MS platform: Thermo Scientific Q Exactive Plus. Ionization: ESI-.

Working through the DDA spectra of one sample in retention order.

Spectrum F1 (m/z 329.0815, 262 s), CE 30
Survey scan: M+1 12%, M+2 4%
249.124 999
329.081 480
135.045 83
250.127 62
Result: Peaks explained: 249.124 C13H17N2O3-, 135.045 C8H7O2-. Ion C13H17N2O6S-, likely [M-H]- of C13H18N2O6S; structure open.
Structure candidates for C13H18N2O6S [M-H]-, most likely first: NCCCCN=C(O)C=Cc1ccc(O)c(OS(=O)(=O)O)c1, p=13% | other, p=87%

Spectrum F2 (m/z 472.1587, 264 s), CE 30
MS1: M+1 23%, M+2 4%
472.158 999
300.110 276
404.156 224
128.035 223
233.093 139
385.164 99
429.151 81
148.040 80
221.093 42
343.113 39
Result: Assigned ions: 429.151 C19H21N6O6-, 404.156 C18H22N5O6-, 385.164 C18H21N6O4-, 233.093 C12H13N2O3-, 148.040 C8H6NO2-, 128.035 C5H6NO3-. Ion C20H22N7O7-, likely [M-H]- of C20H23N7O7; structure open. Class: Carboxylic acids and derivatives.
Structure candidates for C20H23N7O7 [M-H]-, most likely first: N=c1nc(O)c2c([nH]1)N=CC(CNc1ccc(C(=O)NC(CCC(=O)O)C(=O)O)cc1)N2CO, p=14% | CN1C(=O)c2nc(N)nc(=O)n2CC1CNc1ccc(C(=O)NC(CCC(=O)O)C(=O)O)cc1, p=7% | Nc1nc(O)c2c(n1)NC(CNc1ccc(C(=O)NC(CCC(=O)O)C(=O)O)cc1)CN2C=O, p=4% | other, p=75%

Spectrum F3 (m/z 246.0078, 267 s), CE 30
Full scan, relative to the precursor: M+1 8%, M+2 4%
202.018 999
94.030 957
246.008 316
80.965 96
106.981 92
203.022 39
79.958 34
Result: Fragments: 202.018 C7H8NO4S-, 94.030 C5H4NO-. Ion C8H8NO6S-, likely [M-H]- of C8H9NO6S; structure open.

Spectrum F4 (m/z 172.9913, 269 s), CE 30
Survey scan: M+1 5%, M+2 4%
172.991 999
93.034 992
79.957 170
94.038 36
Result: Phenylsulfate, O=S(=O)(O)Oc1ccccc1; C6H6O4S, [M-H]-. No standard was run. Class: Organic sulfuric acids and derivatives.
Structure candidates for C6H6O4S [M-H]-, most likely first: Phenylsulfate, O=S(=O)(O)Oc1ccccc1, p=94% | other, p=6%

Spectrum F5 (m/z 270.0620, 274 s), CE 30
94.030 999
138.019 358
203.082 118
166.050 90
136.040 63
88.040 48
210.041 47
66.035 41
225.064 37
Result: Ion C11H12NO7-, likely [M-H]- of C11H13NO7; structure open.
Structure candidates for C11H13NO7 [M-H]-, most likely first: O=C(O)c1cccn(C2OC(CO)C(O)C2O)c1=O, p=8% | O=C(O)c1ccc(=O)n(C2OC(CO)C(O)C2O)c1, p=5% | O=C(O)c1cn(C2OC(CO)C(O)C2O)ccc1=O (in silico), p=4% | other, p=83%

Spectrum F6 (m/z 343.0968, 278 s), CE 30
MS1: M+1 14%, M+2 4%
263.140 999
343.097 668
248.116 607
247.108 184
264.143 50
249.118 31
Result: Fragments: 263.140 C14H19N2O3-, 247.108 C13H15N2O3-. Ion C14H19N2O6S-, likely [M-H]- of C14H20N2O6S; structure open.
Structure candidates for C14H20N2O6S [M-H]-, most likely first: COc1cc(C=CC(O)=NCCCCN)ccc1OS(=O)(=O)O, p=24% | other, p=76%

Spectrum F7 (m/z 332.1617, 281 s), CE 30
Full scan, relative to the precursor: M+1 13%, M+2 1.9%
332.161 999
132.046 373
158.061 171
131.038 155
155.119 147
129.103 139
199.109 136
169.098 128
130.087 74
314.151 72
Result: Main product ions: 158.061 C10H8NO-, 132.046 C8H6NO-. Ion C17H22N3O4-, likely [M-H]- of C17H23N3O4; structure open. Class: Carboxylic acids and derivatives.

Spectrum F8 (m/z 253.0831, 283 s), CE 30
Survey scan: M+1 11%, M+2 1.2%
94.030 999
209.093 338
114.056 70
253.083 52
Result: Ion C11H13N2O5-, likely [M-H]- of C11H14N2O5; structure open. Class: Carboxylic acids and derivatives.

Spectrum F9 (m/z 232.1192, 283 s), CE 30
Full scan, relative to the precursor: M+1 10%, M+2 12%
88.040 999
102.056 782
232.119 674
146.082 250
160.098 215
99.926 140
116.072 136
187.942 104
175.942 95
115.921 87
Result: Ion C10H18NO5-, likely [M-H]- of C10H19NO5; structure open.
Structure candidates for C10H19NO5 [M-H]-, most likely first: CC(O)C(C)(C)C(O)C(=O)NCCC(=O)O, p=45% | CC(C)(CCO)C(O)C(=O)NCCC(=O)O, p=4% | COCC(C)(C)C(O)C(=O)NCCC(=O)O, p=3% | other, p=48%

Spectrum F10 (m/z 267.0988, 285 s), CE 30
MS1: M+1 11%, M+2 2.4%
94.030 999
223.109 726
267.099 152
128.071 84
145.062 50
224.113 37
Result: Fragments: 223.109 C11H15N2O3-, 128.071 C6H10NO2-, 94.030 C5H4NO-. Ion C12H15N2O5-, likely [M-H]- of C12H16N2O5; structure open. Class: Carboxylic acids and derivatives.
Structure candidates for C12H16N2O5 [M-H]-, most likely first: NC(CCCCn1cc(C(=O)O)ccc1=O)C(=O)O, p=18% | NC(CCCCn1c(C=O)ccc1C(=O)O)C(=O)O (in silico), p=15% | other, p=67%

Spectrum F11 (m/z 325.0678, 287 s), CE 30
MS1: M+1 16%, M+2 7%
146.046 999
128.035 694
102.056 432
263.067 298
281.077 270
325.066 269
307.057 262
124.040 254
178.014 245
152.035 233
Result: Ion C13H13N2O8-, likely [M-H]- of C13H14N2O8; structure open. Class: Carboxylic acids and derivatives.

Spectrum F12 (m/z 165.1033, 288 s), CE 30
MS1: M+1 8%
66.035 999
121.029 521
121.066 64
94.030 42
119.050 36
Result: Fragments: 121.066 C8H9O-, 94.030 C5H4NO-, 66.035 C4H4N-. Ion C9H13N2O-, likely [M-H]- of C9H14N2O; structure open.

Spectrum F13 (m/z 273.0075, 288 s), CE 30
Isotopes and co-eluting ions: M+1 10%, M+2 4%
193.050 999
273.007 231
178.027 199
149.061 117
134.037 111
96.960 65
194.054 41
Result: Ion C10H9O7S-, likely [M-H]- of C10H10O7S; structure open. Class: Cinnamic acids and derivatives.
Structure candidates for C10H10O7S [M-H]-, most likely first: ferulic acid 4-sulfate, COc1cc(C=CC(=O)O)ccc1OS(=O)(=O)O, p=48% | Isoferulic acid 3-sulfate, COc1ccc(C=CC(=O)O)cc1OS(=O)(=O)O, p=9% | other, p=43%

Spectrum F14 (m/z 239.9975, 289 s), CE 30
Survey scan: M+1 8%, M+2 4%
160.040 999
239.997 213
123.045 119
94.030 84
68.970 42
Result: Ion C9H6NO5S-, likely [M-H]- of C9H7NO5S; structure open.

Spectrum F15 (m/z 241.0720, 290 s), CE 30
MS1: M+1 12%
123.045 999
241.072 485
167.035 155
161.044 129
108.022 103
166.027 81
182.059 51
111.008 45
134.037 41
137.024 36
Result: Composition C11H13O6-; not identified further. Class: Benzene and substituted derivatives.

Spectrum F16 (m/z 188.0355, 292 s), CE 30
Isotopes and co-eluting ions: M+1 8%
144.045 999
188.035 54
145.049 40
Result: Ion C10H6NO3-, likely [M-H]- of C10H7NO3; structure open.
Structure candidates for C10H7NO3 [M-H]-, most likely first: Kynurenic acid, O=C(O)c1cc(=O)c2ccccc2[nH]1, p=36% | 4-oxo-1H-quinoline-3-carboxylic acid, O=C(O)c1cnc2ccccc2c1O, p=4% | other, p=60%

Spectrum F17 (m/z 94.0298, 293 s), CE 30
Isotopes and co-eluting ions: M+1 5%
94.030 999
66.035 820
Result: Ion C5H4NO-, likely [M-H]- of C5H5NO; structure open.
Structure candidates for C5H5NO [M-H]-, most likely first: 1H-Pyrrole-2-carbaldehyde, O=Cc1ccc[nH]1, p=10% | other, p=90%

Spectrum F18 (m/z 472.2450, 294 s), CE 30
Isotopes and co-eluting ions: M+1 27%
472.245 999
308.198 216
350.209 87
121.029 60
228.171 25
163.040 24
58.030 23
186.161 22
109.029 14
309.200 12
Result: Composition C25H34N3O6-; not identified further. Class: Phenols.

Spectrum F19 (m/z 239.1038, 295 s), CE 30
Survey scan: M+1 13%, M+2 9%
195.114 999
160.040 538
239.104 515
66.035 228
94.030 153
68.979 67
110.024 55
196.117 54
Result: Ion C11H15N2O4-, likely [M-H]- of C11H16N2O4; structure open. Class: Carboxylic acids and derivatives.
Structure candidates for C11H16N2O4 [M-H]-, most likely first: NC(CCCCn1cccc1C(=O)O)C(=O)O (in silico), p=17% | other, p=83%

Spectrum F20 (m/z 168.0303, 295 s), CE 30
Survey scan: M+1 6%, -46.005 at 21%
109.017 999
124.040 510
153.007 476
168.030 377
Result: Composition C7H6NO4-; not identified further.
